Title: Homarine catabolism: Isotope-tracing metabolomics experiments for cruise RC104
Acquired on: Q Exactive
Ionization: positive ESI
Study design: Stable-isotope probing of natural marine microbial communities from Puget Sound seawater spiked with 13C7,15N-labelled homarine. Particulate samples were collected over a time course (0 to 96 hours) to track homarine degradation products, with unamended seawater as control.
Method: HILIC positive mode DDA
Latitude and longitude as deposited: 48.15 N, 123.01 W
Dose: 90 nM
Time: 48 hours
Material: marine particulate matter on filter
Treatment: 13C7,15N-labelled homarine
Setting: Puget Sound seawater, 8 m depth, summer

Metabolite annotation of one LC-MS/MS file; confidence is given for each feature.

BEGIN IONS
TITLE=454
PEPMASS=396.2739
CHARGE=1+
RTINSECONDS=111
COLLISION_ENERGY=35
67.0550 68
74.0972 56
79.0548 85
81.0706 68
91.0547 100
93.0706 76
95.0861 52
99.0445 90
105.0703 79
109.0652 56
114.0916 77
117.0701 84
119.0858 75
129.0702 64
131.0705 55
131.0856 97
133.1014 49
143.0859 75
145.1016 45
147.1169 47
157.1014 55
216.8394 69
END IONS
The ion is C22H38NO5+.
Assigned peaks: 157.1014 = C12H13+ | 147.1169 = C11H15+ | 145.1016 = C11H13+ | 143.0859 = C11H11+ | 133.1014 = C10H13+ | 131.0856 = C10H11+ | 131.0705 = C6H11O3+ | 129.0702 = C10H9+ | 119.0858 = C9H11+ | 117.0701 = C9H9+ | 109.0652 = C7H9O+ | 105.0703 = C8H9+ | 99.0445 = C5H7O2+ | 95.0861 = C7H11+ | 93.0706 = C7H9+ | 91.0547 = C7H7+ | 81.0706 = C6H9+ | 79.0548 = C6H7+ | 67.0550 = C5H7+

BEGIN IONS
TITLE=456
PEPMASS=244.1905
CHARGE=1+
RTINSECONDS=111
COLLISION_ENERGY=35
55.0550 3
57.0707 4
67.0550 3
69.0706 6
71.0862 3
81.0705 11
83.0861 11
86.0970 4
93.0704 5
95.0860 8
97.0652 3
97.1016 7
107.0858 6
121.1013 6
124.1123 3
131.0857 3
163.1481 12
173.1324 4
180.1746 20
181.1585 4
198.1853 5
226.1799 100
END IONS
Ion C13H26NO3+, likely [M+H]+ of C13H25NO3; structure open. Likely class: Fatty Acyls.
Assigned peaks: 226.1799 = C13H24NO2+ loss of H2O | 198.1853 = C12H24NO+ loss of CH2O2 | 181.1585 = C12H21O+ loss of CH5NO2 | 180.1746 = C12H22N+ loss of CH2O2 + H2O | 163.1481 = C12H19+ loss of CH7NO3 | 121.1013 = C9H13+ loss of C4H13NO3 | 107.0858 = C8H11+ loss of C5H15NO3 | 97.1016 = C7H13+ loss of C6H13NO3 | 95.0860 = C7H11+ loss of C6H15NO3 | 93.0704 = C7H9+ loss of C6H17NO3 | 86.0970 = C5H12N+ loss of C8H14O3 | 83.0861 = C6H11+ loss of C7H15NO3 | 81.0705 = C6H9+ loss of C7H17NO3 | 69.0706 = C5H9+ loss of C8H17NO3
Chance of each structure for C13H25NO3 [M+H]+: 13-amino-13-oxotridecanoic acid, NC(=O)CCCCCCCCCCCC(=O)O (in silico), p=21% | something else, p=79%

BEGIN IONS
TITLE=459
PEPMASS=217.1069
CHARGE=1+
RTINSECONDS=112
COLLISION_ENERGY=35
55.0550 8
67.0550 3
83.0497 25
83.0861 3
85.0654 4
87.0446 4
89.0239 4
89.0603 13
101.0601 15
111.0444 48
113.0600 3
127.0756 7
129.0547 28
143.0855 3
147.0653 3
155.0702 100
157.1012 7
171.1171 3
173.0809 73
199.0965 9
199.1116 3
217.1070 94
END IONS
The ion is C10H17O5+.
Assigned peaks: 217.1070 = C10H17O5+ precursor | 199.0965 = C10H15O4+ loss of H2O | 173.0809 = C8H13O4+ loss of C2H4O | 155.0702 = C8H11O3+ loss of C2H6O2 | 129.0547 = C6H9O3+ loss of C4H8O2 | 127.0756 = C7H11O2+ loss of C3H6O3 | 111.0444 = C6H7O2+ loss of C4H10O3 | 101.0601 = C5H9O2+ loss of C5H8O3 | 89.0603 = C4H9O2+ loss of C6H8O3 | 85.0654 = C5H9O+ loss of C5H8O4 | 83.0497 = C5H7O+ loss of C5H10O4 | 55.0550 = C4H7+ loss of C6H10O5

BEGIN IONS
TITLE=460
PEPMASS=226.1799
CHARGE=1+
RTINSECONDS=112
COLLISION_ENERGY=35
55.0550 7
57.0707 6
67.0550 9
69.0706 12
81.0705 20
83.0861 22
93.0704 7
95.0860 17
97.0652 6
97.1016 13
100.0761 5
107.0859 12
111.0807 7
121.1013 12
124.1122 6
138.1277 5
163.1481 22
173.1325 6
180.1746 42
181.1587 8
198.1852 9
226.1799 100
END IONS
The ion is C13H24NO2+.
Assigned peaks: 226.1799 = C13H24NO2+ precursor | 198.1852 = C12H24NO+ loss of CO | 181.1587 = C12H21O+ loss of CH3NO | 180.1746 = C12H22N+ loss of CH2O2 | 173.1325 = C13H17+ loss of 2 H2O + NH3 | 163.1481 = C12H19+ loss of CH5NO2 | 138.1277 = C9H16N+ loss of C4H8O2 | 124.1122 = C8H14N+ loss of C5H10O2 | 121.1013 = C9H13+ loss of C4H11NO2 | 111.0807 = C7H11O+ loss of C6H13NO | 107.0859 = C8H11+ loss of C5H13NO2 | 100.0761 = C5H10NO+ loss of C8H14O | 97.1016 = C7H13+ loss of C6H11NO2 | 97.0652 = C6H9O+ loss of C7H15NO | 95.0860 = C7H11+ loss of C6H13NO2 | 93.0704 = C7H9+ loss of C6H15NO2 | 83.0861 = C6H11+ loss of C7H13NO2 | 81.0705 = C6H9+ loss of C7H15NO2 | 69.0706 = C5H9+ loss of C8H15NO2 | 67.0550 = C5H7+ loss of C8H17NO2 | 57.0707 = C4H9+ loss of C9H15NO2 | 55.0550 = C4H7+ loss of C9H17NO2

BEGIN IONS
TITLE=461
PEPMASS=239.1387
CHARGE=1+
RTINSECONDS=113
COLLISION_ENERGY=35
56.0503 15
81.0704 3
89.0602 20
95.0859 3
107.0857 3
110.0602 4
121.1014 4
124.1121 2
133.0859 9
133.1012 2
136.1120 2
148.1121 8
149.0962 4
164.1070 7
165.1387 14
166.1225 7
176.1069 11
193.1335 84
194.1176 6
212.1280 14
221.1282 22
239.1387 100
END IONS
The ion is C12H19N2O3+.
Assigned peaks: 239.1387 = C12H19N2O3+ precursor | 221.1282 = C12H17N2O2+ loss of H2O | 212.1280 = C11H18NO3+ loss of HCN | 194.1176 = C11H16NO2+ loss of CH3NO | 193.1335 = C11H17N2O+ loss of CH2O2 | 176.1069 = C11H14NO+ loss of CH5NO2 | 166.1225 = C10H16NO+ loss of C2H3NO2 | 165.1387 = C10H17N2+ loss of C2H2O3 | 164.1070 = C10H14NO+ loss of C2H5NO2 | 149.0962 = C10H13O+ loss of C2H6N2O2 | 148.1121 = C10H14N+ loss of C2H5NO3 | 121.1014 = C9H13+ loss of C3H6N2O3 | 110.0602 = C6H8NO+ loss of C6H11NO2 | 56.0503 = C3H6N+ loss of C9H13NO3
Chance of each structure for C12H18N2O3 [M+H]+: O=C(O)C1C2CNCC(C2)C2CCCC(=O)N21, p=4% | 2-amino-6-(2-formyl-5-methylpyrrol-1-yl)hexanoic acid, Cc1ccc(C=O)n1CCCCC(N)C(=O)O (in silico), p=4% | O=C(O)C1CC2(CN1)CC1(CCCC1)NC2=O, p=3% | something else, p=89%

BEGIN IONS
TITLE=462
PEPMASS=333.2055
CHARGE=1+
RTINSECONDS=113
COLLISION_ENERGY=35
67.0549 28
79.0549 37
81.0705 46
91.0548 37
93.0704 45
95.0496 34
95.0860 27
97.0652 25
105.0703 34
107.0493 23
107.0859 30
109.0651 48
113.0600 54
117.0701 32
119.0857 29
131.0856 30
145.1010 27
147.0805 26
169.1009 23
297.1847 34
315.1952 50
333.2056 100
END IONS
The ion is C20H29O4+.
Assigned peaks: 333.2056 = C20H29O4+ precursor | 297.1847 = C20H25O2+ loss of 2 H2O | 169.1009 = C13H13+ loss of C7H16O4 | 147.0805 = C10H11O+ loss of C10H18O3 | 145.1010 = C11H13+ loss of C9H16O4 | 131.0856 = C10H11+ | 119.0857 = C9H11+ | 117.0701 = C9H9+ | 113.0600 = C6H9O2+ | 109.0651 = C7H9O+ | 107.0859 = C8H11+ | 107.0493 = C7H7O+ | 105.0703 = C8H9+ | 97.0652 = C6H9O+ | 95.0860 = C7H11+ | 95.0496 = C6H7O+ | 93.0704 = C7H9+ | 91.0548 = C7H7+ | 81.0705 = C6H9+ | 79.0549 = C6H7+ | 67.0549 = C5H7+

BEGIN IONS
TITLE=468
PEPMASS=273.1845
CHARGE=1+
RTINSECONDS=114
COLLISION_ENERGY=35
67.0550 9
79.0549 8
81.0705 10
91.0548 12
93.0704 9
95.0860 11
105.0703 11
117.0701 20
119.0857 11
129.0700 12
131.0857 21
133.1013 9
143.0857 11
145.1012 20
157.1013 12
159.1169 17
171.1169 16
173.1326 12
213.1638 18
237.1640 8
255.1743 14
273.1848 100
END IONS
The ion is C18H25O2+.
Assigned peaks: 273.1848 = C18H25O2+ precursor | 255.1743 = C18H23O+ loss of H2O | 237.1640 = C18H21+ loss of 2 H2O | 213.1638 = C16H21+ loss of C2H4O2 | 173.1326 = C13H17+ loss of C5H8O2 | 171.1169 = C13H15+ loss of C5H10O2 | 159.1169 = C12H15+ loss of C6H10O2 | 157.1013 = C12H13+ loss of C6H12O2 | 145.1012 = C11H13+ loss of C7H12O2 | 143.0857 = C11H11+ loss of C7H14O2 | 133.1013 = C10H13+ loss of C8H12O2 | 131.0857 = C10H11+ loss of C8H14O2 | 129.0700 = C10H9+ loss of C8H16O2 | 119.0857 = C9H11+ loss of C9H14O2 | 117.0701 = C9H9+ loss of C9H16O2 | 105.0703 = C8H9+ loss of C10H16O2 | 95.0860 = C7H11+ loss of C11H14O2 | 93.0704 = C7H9+ loss of C11H16O2 | 91.0548 = C7H7+ loss of C11H18O2 | 81.0705 = C6H9+ loss of C12H16O2 | 79.0549 = C6H7+ loss of C12H18O2 | 67.0550 = C5H7+

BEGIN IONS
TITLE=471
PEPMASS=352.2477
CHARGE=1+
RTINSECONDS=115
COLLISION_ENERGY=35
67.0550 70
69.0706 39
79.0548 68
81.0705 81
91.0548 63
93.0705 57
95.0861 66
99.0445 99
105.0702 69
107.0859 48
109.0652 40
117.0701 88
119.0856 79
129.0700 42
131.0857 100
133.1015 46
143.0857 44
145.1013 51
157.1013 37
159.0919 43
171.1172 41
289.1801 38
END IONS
The ion is C20H34NO4+.
Assigned peaks: 289.1801 = C18H25O3+ loss of C2H9NO | 171.1172 = C13H15+ loss of C7H19NO4 | 157.1013 = C12H13+ loss of C8H21NO4 | 145.1013 = C11H13+ | 143.0857 = C11H11+ | 133.1015 = C10H13+ | 131.0857 = C10H11+ | 129.0700 = C10H9+ | 119.0856 = C9H11+ | 117.0701 = C9H9+ | 109.0652 = C7H9O+ | 107.0859 = C8H11+ | 105.0702 = C8H9+ | 99.0445 = C5H7O2+ | 95.0861 = C7H11+ | 93.0705 = C7H9+ | 91.0548 = C7H7+ | 81.0705 = C6H9+ | 79.0548 = C6H7+ | 69.0706 = C5H9+ | 67.0550 = C5H7+

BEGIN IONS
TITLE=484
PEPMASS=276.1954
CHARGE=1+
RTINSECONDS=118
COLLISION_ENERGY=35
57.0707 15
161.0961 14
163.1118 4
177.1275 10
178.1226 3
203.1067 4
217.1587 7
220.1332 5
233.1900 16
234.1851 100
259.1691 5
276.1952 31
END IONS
The ion is C17H26NO2+.
Assigned peaks: 276.1952 = C17H26NO2+ precursor | 259.1691 = C17H23O2+ loss of NH3 | 234.1851 = C15H24NO+ loss of C2H2O | 233.1900 = C16H25O+ loss of HNCO | 220.1332 = C13H18NO2+ loss of C4H8 | 217.1587 = C15H21O+ loss of C2H5NO | 177.1275 = C12H17O+ loss of C5H9NO | 161.0961 = C11H13O+ loss of C6H13NO | 57.0707 = C4H9+

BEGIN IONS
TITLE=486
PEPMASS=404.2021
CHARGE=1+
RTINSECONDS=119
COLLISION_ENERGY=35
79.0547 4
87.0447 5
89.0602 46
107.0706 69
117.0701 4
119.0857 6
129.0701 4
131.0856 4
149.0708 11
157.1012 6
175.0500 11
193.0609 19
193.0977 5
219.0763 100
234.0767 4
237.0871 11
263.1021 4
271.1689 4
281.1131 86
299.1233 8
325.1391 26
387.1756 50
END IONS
Ion C17H30N3O8+, likely [M+NH4]+ of C17H26N2O8; structure open. Likely class: Benzene and substituted derivatives.
Assigned peaks: 219.0763 = C11H11N2O3+ loss of C6H19NO5 | 193.0977 = C10H13N2O2+ | 193.0609 = C9H9N2O3+ | 175.0500 = C9H7N2O2+ | 157.1012 = C12H13+ | 149.0708 = C8H9N2O+ | 129.0701 = C10H9+ | 119.0857 = C9H11+ | 107.0706 = C4H11O3+ | 89.0602 = C4H9O2+ | 87.0447 = C4H7O2+
Chance of each structure for C17H26N2O8 [M+NH4]+: Cc1ccc(NC(=O)OCCOCCO)cc1NC(=O)OCCOCCO, p=47% | Cc1c(NC(=O)OCCOCCO)cccc1NC(=O)OCCOCCO, p=14% | something else, p=39%

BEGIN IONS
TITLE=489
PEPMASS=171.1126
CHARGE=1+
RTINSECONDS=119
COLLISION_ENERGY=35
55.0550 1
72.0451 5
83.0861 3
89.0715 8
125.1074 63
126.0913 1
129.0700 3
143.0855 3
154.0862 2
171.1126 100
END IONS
Ion C8H15N2O2+, likely [M+H]+ of C8H14N2O2; structure open. Likely class: Carboxylic acids and derivatives.
Assigned peaks: 171.1126 = C8H15N2O2+ precursor | 125.1074 = C7H13N2+ loss of CH2O2 | 89.0715 = C3H9N2O+ loss of C5H6O | 83.0861 = C6H11+ loss of C2H4N2O2 | 72.0451 = C3H6NO+ loss of C5H9NO

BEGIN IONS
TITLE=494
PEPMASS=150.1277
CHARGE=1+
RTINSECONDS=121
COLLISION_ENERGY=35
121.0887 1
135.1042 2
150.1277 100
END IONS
The ion is C10H16N+.
Assigned peaks: 150.1277 = C10H16N+ precursor | 135.1042 = C9H13N+• | 121.0887 = C8H11N+•

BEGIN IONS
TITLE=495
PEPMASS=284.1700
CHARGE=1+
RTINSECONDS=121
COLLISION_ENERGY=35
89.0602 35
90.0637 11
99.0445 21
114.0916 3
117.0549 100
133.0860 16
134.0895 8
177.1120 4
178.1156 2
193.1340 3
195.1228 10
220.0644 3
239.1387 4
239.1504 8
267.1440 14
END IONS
Ion C11H26NO7+, likely [M+NH4]+ of C11H22O7; structure open.
Assigned peaks: 267.1440 = C11H23O7+ loss of NH3 | 239.1504 = C10H23O6+ loss of CH3NO | 195.1228 = C8H19O5+ loss of C3H7NO2 | 177.1120 = C8H17O4+ loss of C3H9NO3 | 133.0860 = C6H13O3+ loss of C5H13NO4 | 117.0549 = C5H9O3+ loss of C6H17NO4 | 99.0445 = C5H7O2+ loss of C6H19NO5 | 89.0602 = C4H9O2+ loss of C7H17NO5
Chance of each structure for C11H22O7 [M+NH4]+: CC(O)C(=O)OCCOCCOCCOCCO (in silico), p=15% | something else, p=85%

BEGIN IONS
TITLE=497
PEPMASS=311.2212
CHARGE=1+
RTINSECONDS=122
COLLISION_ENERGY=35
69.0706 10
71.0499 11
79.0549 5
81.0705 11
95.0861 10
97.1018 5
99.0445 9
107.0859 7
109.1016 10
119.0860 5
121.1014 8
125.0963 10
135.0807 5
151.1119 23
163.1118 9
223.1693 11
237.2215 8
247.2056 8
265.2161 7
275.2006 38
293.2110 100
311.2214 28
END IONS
The ion is C18H31O4+.
Assigned peaks: 311.2214 = C18H31O4+ precursor | 293.2110 = C18H29O3+ loss of H2O | 275.2006 = C18H27O2+ loss of 2 H2O | 265.2161 = C17H29O2+ loss of CH2O2 | 247.2056 = C17H27O+ loss of CH2O2 + H2O | 237.2215 = C16H29O+ loss of C2H2O3 | 223.1693 = C14H23O2+ loss of C4H8O2 | 163.1118 = C11H15O+ loss of C7H16O3 | 151.1119 = C10H15O+ loss of C8H16O3 | 135.0807 = C9H11O+ loss of C9H20O3 | 125.0963 = C8H13O+ loss of C10H18O3 | 121.1014 = C9H13+ loss of C9H18O4 | 119.0860 = C9H11+ loss of C9H20O4 | 109.1016 = C8H13+ | 107.0859 = C8H11+ | 99.0445 = C5H7O2+ | 97.1018 = C7H13+ | 95.0861 = C7H11+ | 81.0705 = C6H9+ | 79.0549 = C6H7+ | 71.0499 = C4H7O+ | 69.0706 = C5H9+

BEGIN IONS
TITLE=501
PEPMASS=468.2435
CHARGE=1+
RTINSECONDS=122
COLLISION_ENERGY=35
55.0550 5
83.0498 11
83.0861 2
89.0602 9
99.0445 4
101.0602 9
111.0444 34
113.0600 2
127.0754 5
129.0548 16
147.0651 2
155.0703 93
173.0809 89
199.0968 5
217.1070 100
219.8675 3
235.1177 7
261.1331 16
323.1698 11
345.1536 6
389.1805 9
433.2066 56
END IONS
Ion C20H38NO11+, likely [M+NH4]+ of C20H34O11; structure open. Likely class: Carboxylic acids and derivatives.
Assigned peaks: 389.1805 = C18H29O9+ loss of C2H9NO2 | 261.1331 = C12H21O6+ | 235.1177 = C10H19O6+ | 217.1070 = C10H17O5+ | 199.0968 = C10H15O4+ | 173.0809 = C8H13O4+ | 155.0703 = C8H11O3+ | 129.0548 = C6H9O3+ | 127.0754 = C7H11O2+ | 111.0444 = C6H7O2+ | 101.0602 = C5H9O2+ | 89.0602 = C4H9O2+ | 83.0498 = C5H7O+ | 55.0550 = C4H7+
Chance of each structure for C20H34O11 [M+NH4]+: O=C(O)CCCCC(=O)OCCOCCOCCOCCOC(=O)CCCCC(=O)O, p=7% | O=C(CCCCC(=O)OCCOCCOC(=O)CCCCC(=O)OCCO)OCCO (in silico), p=5% | something else, p=88%

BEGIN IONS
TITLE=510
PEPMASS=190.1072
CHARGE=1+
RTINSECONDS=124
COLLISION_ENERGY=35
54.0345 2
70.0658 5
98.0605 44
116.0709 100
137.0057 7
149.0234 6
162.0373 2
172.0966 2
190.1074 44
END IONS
The ion is C8H16NO4+. Likely class: Carboxylic acids and derivatives.
Assigned peaks: 190.1074 = C8H16NO4+ precursor | 116.0709 = C5H10NO2+ loss of C3H6O2 | 98.0605 = C5H8NO+ loss of C3H8O3 | 70.0658 = C4H8N+ loss of C4H8O4

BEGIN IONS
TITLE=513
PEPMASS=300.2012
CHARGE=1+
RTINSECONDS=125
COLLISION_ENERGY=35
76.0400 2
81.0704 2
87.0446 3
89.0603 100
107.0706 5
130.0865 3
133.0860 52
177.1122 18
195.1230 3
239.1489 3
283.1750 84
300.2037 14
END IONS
C12H26O7, seen as [M+NH4]+; assigned to Hexaethylene glycol, OCCOCCOCCOCCOCCOCCO. Likely class: Organooxygen compounds.
Assigned peaks: 300.2037 = C12H30NO7+ precursor | 283.1750 = C12H27O7+ loss of NH3 | 133.0860 = C6H13O3+ loss of C6H17NO4 | 107.0706 = C4H11O3+ loss of C8H19NO4 | 89.0603 = C4H9O2+
Chance of each structure for C12H26O7 [M+NH4]+: Hexaethylene glycol, OCCOCCOCCOCCOCCOCCO, p=94% | something else, p=6%

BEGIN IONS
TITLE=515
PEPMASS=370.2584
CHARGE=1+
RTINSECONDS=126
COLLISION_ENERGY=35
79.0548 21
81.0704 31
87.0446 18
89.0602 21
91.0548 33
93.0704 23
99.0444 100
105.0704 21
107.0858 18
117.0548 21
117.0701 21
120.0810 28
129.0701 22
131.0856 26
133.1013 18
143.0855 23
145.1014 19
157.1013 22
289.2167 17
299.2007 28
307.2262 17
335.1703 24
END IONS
The ion is C20H36NO5+.
Assigned peaks: 299.2007 = C20H27O2+ loss of H9NO3 | 289.2167 = C19H29O2+ loss of CH7NO3 | 157.1013 = C12H13+ | 145.1014 = C11H13+ | 143.0855 = C11H11+ | 133.1013 = C10H13+ | 131.0856 = C10H11+ | 129.0701 = C10H9+ | 117.0701 = C9H9+ | 117.0548 = C5H9O3+ | 107.0858 = C8H11+ | 105.0704 = C8H9+ | 99.0444 = C5H7O2+ | 93.0704 = C7H9+ | 91.0548 = C7H7+ | 87.0446 = C4H7O2+ | 81.0704 = C6H9+ | 79.0548 = C6H7+

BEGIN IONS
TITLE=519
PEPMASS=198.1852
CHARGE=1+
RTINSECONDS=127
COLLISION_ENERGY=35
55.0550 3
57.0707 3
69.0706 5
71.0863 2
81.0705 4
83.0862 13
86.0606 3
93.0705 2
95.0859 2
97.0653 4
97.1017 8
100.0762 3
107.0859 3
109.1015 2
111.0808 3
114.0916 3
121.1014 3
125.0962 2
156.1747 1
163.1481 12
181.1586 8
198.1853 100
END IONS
The ion is C12H24NO+.
Assigned peaks: 198.1853 = C12H24NO+ precursor | 181.1586 = C12H21O+ loss of NH3 | 163.1481 = C12H19+ loss of H2O + NH3 | 156.1747 = C10H22N+ loss of C2H2O | 125.0962 = C8H13O+ loss of C4H11N | 121.1014 = C9H13+ loss of C3H11NO | 114.0916 = C6H12NO+ loss of C6H12 | 111.0808 = C7H11O+ loss of C5H13N | 109.1015 = C8H13+ loss of C4H11NO | 107.0859 = C8H11+ loss of C4H13NO | 100.0762 = C5H10NO+ loss of C7H14 | 97.1017 = C7H13+ loss of C5H11NO | 97.0653 = C6H9O+ loss of C6H15N | 95.0859 = C7H11+ loss of C5H13NO | 93.0705 = C7H9+ loss of C5H15NO | 86.0606 = C4H8NO+ loss of C8H16 | 83.0862 = C6H11+ loss of C6H13NO | 81.0705 = C6H9+ loss of C6H15NO | 71.0863 = C5H11+ loss of C7H13NO | 69.0706 = C5H9+ loss of C7H15NO | 57.0707 = C4H9+ loss of C8H15NO | 55.0550 = C4H7+ loss of C8H17NO

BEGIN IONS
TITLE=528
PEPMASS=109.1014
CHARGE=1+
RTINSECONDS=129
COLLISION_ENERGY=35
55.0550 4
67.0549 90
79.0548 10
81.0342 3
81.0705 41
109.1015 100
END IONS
The ion is C8H13+. May be an in-source fragment.
Assigned peaks: 109.1015 = C8H13+ precursor | 81.0705 = C6H9+ loss of C2H4 | 79.0548 = C6H7+ loss of C2H6 | 67.0549 = C5H7+ loss of C3H6 | 55.0550 = C4H7+ loss of C4H6
